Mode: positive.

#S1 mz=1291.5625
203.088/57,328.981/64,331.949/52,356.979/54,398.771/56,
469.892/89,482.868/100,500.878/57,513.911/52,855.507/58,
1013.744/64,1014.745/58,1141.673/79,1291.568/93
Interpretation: Ion formula C59H93KN2NaO25+; adduct and structure open. This ion alone may not settle the call. RT 3.1 min.
Assigned peaks: 203.088 C7H16NaO5+; 469.892 C5H5KNO22+; 1291.568 C59H93KN2NaO25+ precursor

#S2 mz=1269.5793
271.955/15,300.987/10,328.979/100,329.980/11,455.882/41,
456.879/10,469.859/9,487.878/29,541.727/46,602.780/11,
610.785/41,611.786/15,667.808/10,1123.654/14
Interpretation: Ion formula C59H94KN2O25+; adduct and structure open. RT 3.1 min.
Assigned peaks: 469.859 C4HKNO23+

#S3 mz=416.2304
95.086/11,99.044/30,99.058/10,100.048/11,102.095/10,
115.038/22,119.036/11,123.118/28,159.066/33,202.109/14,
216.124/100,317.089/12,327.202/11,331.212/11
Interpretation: Ion C20H34NO8+, likely [M+H]+ of C20H33NO8; structure open. RT 3.2 min.
Assigned peaks: 95.086 C7H11+; 99.044 C5H7O2+; 115.038 C5H7O3+; 123.118 C9H15+; 159.066 C7H11O4+; 202.109 C9H16NO4+; 216.124 C10H18NO4+; 327.202 C14H31O8+ (loss of C6H3N); 331.212 C17H31O6+ (loss of C3H3NO2)
Structure candidates for C20H33NO8 [M+H]+, most likely first: COC(=O)CCC(=O)OCCN1C(C)(C)CC(OC(=O)CCC(=O)O)CC1(C)C (in silico): 17%; other: 83%

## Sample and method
Instrument: maXis
Extract: methanol
Run type: standard
Dose: 10 µM
Study: NIH Pharmacologically Active Library
